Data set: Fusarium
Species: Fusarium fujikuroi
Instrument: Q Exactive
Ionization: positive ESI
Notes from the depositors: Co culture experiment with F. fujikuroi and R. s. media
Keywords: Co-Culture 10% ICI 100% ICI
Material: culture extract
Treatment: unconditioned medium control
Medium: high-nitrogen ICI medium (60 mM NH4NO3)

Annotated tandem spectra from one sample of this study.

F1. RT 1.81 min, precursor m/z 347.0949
pico 115.037 intens. 2 [C3H8NaO3+]; pico 117.055 intens. 10 [C5H9O3+]; pico 167.954 intens. 2; pico 168.033 intens. 9; pico 185.043 intens. 7 [C6H10NaO5+]
pico 185.965 intens. 2; pico 211.962 intens. 2; pico 231.048 intens. 34 [C7H12NaO7+]; pico 232.051 intens. 3; pico 255.047 intens. 2 [C9H12NaO7+ (loss of C3H8O3)]
pico 273.058 intens. 2 [C9H14NaO8+ (loss of C3H6O2)]; pico 329.085 intens. 3 [C12H18NaO9+ (loss of H2O)]; pico 345.114 intens. 4; pico 347.095 intens. 100 [C12H20NaO10+ (precursor)]
What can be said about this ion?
C12H20NaO10+; most likely C12H20O10 as [M+Na]+. No structure assigned.

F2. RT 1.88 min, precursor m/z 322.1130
pico 57.035 intens. 20 [C3H5O+]; pico 75.045 intens. 22 [C3H7O2+]; pico 89.024 intens. 23 [C3H5O3+]; pico 101.024 intens. 37 [C4H5O3+]; pico 117.055 intens. 61 [C5H9O3+]
pico 136.062 intens. 28; pico 145.050 intens. 100 [C6H9O4+]; pico 173.045 intens. 24 [C7H9O5+]; pico 175.060 intens. 99 [C7H11O5+]; pico 191.055 intens. 81 [C7H11O6+]
pico 227.055 intens. 28 [C10H11O6+ (loss of C2H9NO3)]; pico 263.044 intens. 27; pico 273.061 intens. 64 [C11H13O8+ (loss of CH7NO)]; pico 291.071 intens. 97 [C11H15O9+ (loss of CH5N)]
Best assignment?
Tentative composition C12H20NO9+.

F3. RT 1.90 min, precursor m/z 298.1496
pico 57.035 intens. 10 [C3H5O+]; pico 73.066 intens. 17 [C4H9O+]; pico 89.024 intens. 10 [C3H5O3+]; pico 103.040 intens. 9 [C4H7O3+]; pico 117.055 intens. 30 [C5H9O3+]
pico 136.040 intens. 10; pico 145.050 intens. 60 [C6H9O4+]; pico 151.073 intens. 31; pico 173.045 intens. 12; pico 191.055 intens. 44
pico 245.066 intens. 35; pico 245.102 intens. 42 [C11H17O6+ (loss of 2 H2O + NH3)]; pico 263.113 intens. 100 [C11H19O7+ (loss of H2O + NH3)]; pico 264.116 intens. 13
What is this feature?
C11H24NO8+; most likely C11H20O8 as [M+NH4]+. No structure assigned.

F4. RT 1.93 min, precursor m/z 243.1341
pico 57.035 intens. 7; pico 86.061 intens. 19 [C4H8NO+]; pico 101.024 intens. 31 [C4H5O3+]; pico 101.060 intens. 9 [C5H9O2+]; pico 105.038 intens. 20
pico 114.055 intens. 82 [C5H8NO2+]; pico 117.055 intens. 9 [C5H9O3+]; pico 145.050 intens. 8 [C6H9O4+ (loss of C5H10N2)]; pico 168.102 intens. 15 [C9H14NO2+ (loss of C2H5NO2)]; pico 169.086 intens. 7 [C9H13O3+ (loss of C2H6N2O)]
pico 181.047 intens. 16; pico 186.113 intens. 100 [C9H16NO3+ (loss of C2H3NO)]; pico 187.116 intens. 11; pico 197.129 intens. 7 [C10H17N2O2+ (loss of CH2O2)]
Best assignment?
Composition C11H19N2O4+; not identified further.

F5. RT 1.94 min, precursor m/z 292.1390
pico 57.035 intens. 19 [C3H5O+]; pico 73.066 intens. 30 [C4H9O+]; pico 86.061 intens. 74 [C4H8NO+]; pico 88.040 intens. 14 [C3H6NO2+]; pico 99.045 intens. 17 [C5H7O2+]
pico 115.076 intens. 37 [C6H11O2+]; pico 117.055 intens. 100 [C5H9O3+]; pico 132.066 intens. 22 [C5H10NO3+]; pico 145.050 intens. 22 [C6H9O4+]; pico 160.061 intens. 35 [C6H10NO4+]
pico 174.076 intens. 14 [C7H12NO4+]; pico 178.071 intens. 36 [C6H12NO5+]; pico 202.071 intens. 48 [C8H12NO5+ (loss of C4H10O2)]; pico 274.128 intens. 30 [C12H20NO6+ (loss of H2O)]
Annotation?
C12H22NO7+; most likely C12H21NO7 as [M+H]+. No structure assigned.

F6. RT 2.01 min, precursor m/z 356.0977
pico 105.038 intens. 14; pico 117.055 intens. 81 [C5H9O3+]; pico 129.019 intens. 14 [C5H5O4+]; pico 136.076 intens. 100 [C8H10NO+]; pico 145.050 intens. 16 [C6H9O4+]
pico 165.055 intens. 44 [C9H9O3+]; pico 182.082 intens. 32 [C9H12NO3+]; pico 187.061 intens. 16 [C8H11O5+]; pico 229.071 intens. 11 [C10H13O6+]; pico 246.076 intens. 75 [C13H12NO4+]
pico 247.080 intens. 12; pico 274.071 intens. 22 [C14H12NO5+ (loss of CH6O4)]; pico 292.082 intens. 14 [C14H14NO6+ (loss of CH2O2 + H2O)]; pico 319.103 intens. 12
Best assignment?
Composition C15H18NO9+; not identified further. Likely class: Carboxylic acids and derivatives.

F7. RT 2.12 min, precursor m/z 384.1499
pico 70.066 intens. 16; pico 79.022 intens. 23; pico 81.034 intens. 19 [C5H5O+]; pico 105.071 intens. 18 [C8H9+]; pico 117.055 intens. 100 [C5H9O3+]
pico 122.097 intens. 25; pico 143.071 intens. 23; pico 145.050 intens. 45 [C6H9O4+]; pico 159.065 intens. 29 [C7H11O4+]; pico 183.065 intens. 16 [C9H11O4+]
pico 187.061 intens. 20 [C8H11O5+]; pico 206.996 intens. 18; pico 215.056 intens. 19; pico 333.118 intens. 35
Identity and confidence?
Composition C14H26NO11+; not identified further.

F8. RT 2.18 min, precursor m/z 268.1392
pico 73.066 intens. 27 [C4H9O+]; pico 75.045 intens. 42 [C3H7O2+]; pico 93.055 intens. 100 [C3H9O3+]; pico 117.055 intens. 89 [C5H9O3+]; pico 131.071 intens. 90 [C6H11O3+]
pico 132.012 intens. 61; pico 166.086 intens. 38 [C9H12NO2+]; pico 177.999 intens. 55; pico 187.097 intens. 92 [C9H15O4+ (loss of CH7NO3)]; pico 206.963 intens. 30
pico 215.092 intens. 54 [C10H15O5+ (loss of 2 H2O + NH3)]; pico 233.066 intens. 45; pico 233.102 intens. 80 [C10H17O6+ (loss of H2O + NH3)]; pico 242.048 intens. 47
What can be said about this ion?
Composition C10H22NO7+; not identified further.

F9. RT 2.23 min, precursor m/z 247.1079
pico 57.035 intens. 15 [C3H5O+]; pico 75.045 intens. 14 [C3H7O2+]; pico 86.061 intens. 21 [C4H8NO+]; pico 86.097 intens. 13; pico 101.024 intens. 40 [C4H5O3+]
pico 113.060 intens. 17 [C6H9O2+]; pico 117.055 intens. 21 [C5H9O3+]; pico 145.050 intens. 11; pico 175.060 intens. 18; pico 187.002 intens. 18
pico 211.087 intens. 36 [C13H11N2O+ (loss of 2 H2O)]; pico 229.097 intens. 92 [C13H13N2O2+ (loss of H2O)]; pico 230.101 intens. 16; pico 247.107 intens. 100 [C13H15N2O3+ (precursor)]
Which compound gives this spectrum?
C13H15N2O3+; most likely C13H14N2O3 as [M+H]+. No structure assigned. Likely class: Quinolines and derivatives.

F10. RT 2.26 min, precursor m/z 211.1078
pico 70.066 intens. 19 [C4H8N+]; pico 79.022 intens. 14; pico 85.040 intens. 16 [C3H5N2O+]; pico 86.097 intens. 18 [C5H12N+]; pico 110.061 intens. 10 [C6H8NO+]
pico 113.035 intens. 33 [C4H5N2O2+ (loss of C6H10O)]; pico 113.108 intens. 16 [C6H13N2+ (loss of C4H2O3)]; pico 138.055 intens. 20 [C7H8NO2+ (loss of C3H7NO)]; pico 141.103 intens. 99 [C7H13N2O+ (loss of C3H2O2)]; pico 142.106 intens. 8
pico 159.007 intens. 23; pico 169.097 intens. 52 [C8H13N2O2+ (loss of C2H2O)]; pico 171.113 intens. 100; pico 211.109 intens. 61 [C10H15N2O3+ (precursor)]
What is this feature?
Composition C10H15N2O3+; not identified further. Another ion of the same compound would help confirm this.

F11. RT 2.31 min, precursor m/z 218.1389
pico 57.035 intens. 16 [C3H5O+]; pico 73.066 intens. 7 [C4H9O+]; pico 75.045 intens. 6 [C3H7O2+]; pico 86.061 intens. 100 [C4H8NO+]; pico 87.064 intens. 5
pico 99.045 intens. 17 [C5H7O2+]; pico 101.024 intens. 64 [C4H5O3+]; pico 115.076 intens. 8 [C6H11O2+]; pico 117.055 intens. 49 [C5H9O3+]; pico 128.071 intens. 28 [C6H10NO2+ (loss of C4H10O2)]
pico 145.050 intens. 14 [C6H9O4+ (loss of C4H11N)]; pico 146.081 intens. 15 [C6H12NO3+ (loss of C4H8O)]; pico 158.060 intens. 7; pico 200.128 intens. 23 [C10H18NO3+ (loss of H2O)]
What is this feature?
Composition C10H20NO4+; not identified further.

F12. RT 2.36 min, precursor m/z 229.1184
pico 73.066 intens. 9 [C4H9O+]; pico 86.061 intens. 77 [C4H8NO+]; pico 86.097 intens. 11 [C5H12N+]; pico 101.024 intens. 8 [C4H5O3+]; pico 113.035 intens. 20 [C4H5N2O2+]
pico 129.055 intens. 7 [C6H9O3+]; pico 138.055 intens. 10 [C7H8NO2+ (loss of C3H9NO2)]; pico 141.103 intens. 42 [C7H13N2O+ (loss of C3H4O3)]; pico 143.071 intens. 12; pico 156.065 intens. 6 [C7H10NO3+ (loss of C3H7NO)]
pico 169.097 intens. 60 [C8H13N2O2+ (loss of C2H4O2)]; pico 211.108 intens. 100 [C10H15N2O3+ (loss of H2O)]; pico 212.111 intens. 13; pico 227.139 intens. 15
What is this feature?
C10H17N2O4+; most likely C10H16N2O4 as [M+H]+. No structure assigned.

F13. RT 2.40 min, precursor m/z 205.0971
pico 69.071 intens. 5 [C5H9+]; pico 87.045 intens. 5 [C4H7O2+]; pico 91.055 intens. 4 [C7H7+]; pico 114.043 intens. 4; pico 119.053 intens. 3
pico 120.081 intens. 100 [C8H10N+ (loss of C3H3NO2)]; pico 121.085 intens. 9; pico 129.055 intens. 4; pico 131.049 intens. 8 [C9H7O+ (loss of C2H6N2O)]; pico 132.081 intens. 16 [C9H10N+ (loss of C2H3NO2)]
pico 148.076 intens. 8 [C9H10NO+ (loss of C2H3NO)]; pico 160.076 intens. 8 [C10H10NO+ (loss of CH3NO)]; pico 177.102 intens. 24 [C10H13N2O+ (loss of CO)]; pico 205.097 intens. 36
What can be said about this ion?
Composition C11H13N2O2+; not identified further. Likely class: Carboxylic acids and derivatives.

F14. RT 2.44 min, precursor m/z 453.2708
pico 68.050 intens. 2; pico 86.061 intens. 8 [C4H8NO+]; pico 86.097 intens. 8 [C5H12N+]; pico 117.055 intens. 3; pico 153.139 intens. 3
pico 181.134 intens. 12 [C10H17N2O+]; pico 182.137 intens. 2; pico 199.145 intens. 3; pico 209.129 intens. 3; pico 227.139 intens. 100 [C11H19N2O3+]
pico 228.143 intens. 13; pico 229.144 intens. 1; pico 253.019 intens. 1
Annotation?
Composition C22H37N4O6+; not identified further. Likely class: Carboxylic acids and derivatives.

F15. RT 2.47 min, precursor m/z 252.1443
pico 73.066 intens. 15 [C4H9O+]; pico 87.045 intens. 6 [C4H7O2+]; pico 101.060 intens. 5 [C5H9O2+]; pico 117.055 intens. 10 [C5H9O3+]; pico 121.029 intens. 5 [C7H5O2+]
pico 125.060 intens. 3; pico 143.071 intens. 100; pico 144.074 intens. 9; pico 150.951 intens. 4; pico 151.073 intens. 12
pico 201.076 intens. 3; pico 213.073 intens. 4; pico 215.092 intens. 4; pico 236.038 intens. 9
Identity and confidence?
C10H22NO6+; most likely C10H18O6 as [M+NH4]+. No structure assigned.

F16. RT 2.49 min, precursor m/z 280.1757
pico 57.035 intens. 6 [C3H5O+]; pico 73.066 intens. 5 [C4H9O+]; pico 79.022 intens. 5; pico 101.060 intens. 5 [C5H9O2+]; pico 111.045 intens. 5 [C6H7O2+]
pico 117.055 intens. 100 [C5H9O3+]; pico 118.059 intens. 6; pico 129.055 intens. 21 [C6H9O3+]; pico 145.050 intens. 7 [C6H9O4+]; pico 199.060 intens. 4
pico 222.022 intens. 8; pico 245.066 intens. 8; pico 245.102 intens. 8; pico 263.996 intens. 20
What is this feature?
C12H26NO6+; most likely C12H22O6 as [M+NH4]+. No structure assigned.

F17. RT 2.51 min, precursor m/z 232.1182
pico 57.035 intens. 16 [C3H5O+]; pico 73.066 intens. 9 [C4H9O+]; pico 86.061 intens. 100 [C4H8NO+]; pico 86.097 intens. 17 [C5H12N+]; pico 87.045 intens. 22 [C4H7O2+]
pico 89.024 intens. 8 [C3H5O3+]; pico 101.024 intens. 7 [C4H5O3+]; pico 103.040 intens. 22 [C4H7O3+]; pico 115.039 intens. 22 [C5H7O3+]; pico 117.055 intens. 21 [C5H9O3+]
pico 120.081 intens. 14 [C8H10N+]; pico 141.055 intens. 8 [C7H9O3+ (loss of C3H9NO2)]; pico 188.074 intens. 10; pico 215.092 intens. 9 [C10H15O5+ (loss of NH3)]
Which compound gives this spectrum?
Composition C10H18NO5+; not identified further.

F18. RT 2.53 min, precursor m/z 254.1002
pico 73.066 intens. 26 [C4H9O+]; pico 98.976 intens. 22; pico 101.061 intens. 19 [C5H9O2+]; pico 110.061 intens. 27 [C6H8NO+]; pico 116.986 intens. 23
pico 117.055 intens. 40 [C5H9O3+]; pico 134.997 intens. 17; pico 143.071 intens. 85; pico 151.073 intens. 32 [C7H12NaO2+]; pico 176.990 intens. 34
pico 183.027 intens. 24 [C6H8NaO5+ (loss of C4H9N)]; pico 195.000 intens. 63; pico 236.038 intens. 21; pico 254.100 intens. 100 [C10H17NNaO5+ (precursor)]
Best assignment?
Composition C10H17NNaO5+; not identified further. Another ion of the same compound would help confirm this.

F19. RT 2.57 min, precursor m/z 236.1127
pico 73.066 intens. 100 [C4H9O+]; pico 79.022 intens. 38; pico 87.045 intens. 22 [C4H7O2+]; pico 97.029 intens. 17 [C5H5O2+]; pico 101.024 intens. 31 [C4H5O3+]
pico 101.060 intens. 61 [C5H9O2+]; pico 113.060 intens. 41 [C6H9O2+]; pico 117.055 intens. 39 [C5H9O3+]; pico 129.055 intens. 85 [C6H9O3+]; pico 143.071 intens. 23
pico 146.060 intens. 13; pico 158.081 intens. 20 [C7H12NO3+ (loss of C2H6O3)]; pico 201.076 intens. 78 [C9H13O5+ (loss of H2O + NH3)]; pico 201.112 intens. 35
Best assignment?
C9H18NO6+; most likely C9H14O6 as [M+NH4]+. No structure assigned.

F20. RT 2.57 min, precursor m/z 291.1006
pico 72.082 intens. 18 [C4H10N+]; pico 86.061 intens. 22 [C4H8NO+]; pico 90.056 intens. 18 [C3H8NO2+]; pico 101.060 intens. 19 [C5H9O2+]; pico 117.055 intens. 19 [C5H9O3+]
pico 118.087 intens. 24 [C5H12NO2+]; pico 127.076 intens. 39 [C7H11O2+]; pico 129.055 intens. 34 [C6H9O3+]; pico 145.050 intens. 16 [C6H9O4+]; pico 146.027 intens. 25 [C5H8NO2S+]
pico 158.064 intens. 21 [C7H12NOS+]; pico 199.090 intens. 41 [C9H15N2OS+ (loss of C2H4O4)]; pico 202.108 intens. 34 [C9H16NO4+ (loss of C2H3NOS)]; pico 245.095 intens. 100 [C10H17N2O3S+ (loss of CH2O2)]
Best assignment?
C11H19N2O5S+; most likely C11H18N2O5S as [M+H]+. No structure assigned. Likely class: Carboxylic acids and derivatives.
Chance of each structure for C11H18N2O5S [M+H]+: CC(C)C(NC(=O)C1CSCC(C(=O)O)N1)C(=O)O (in silico): 10%; none of these: 90%
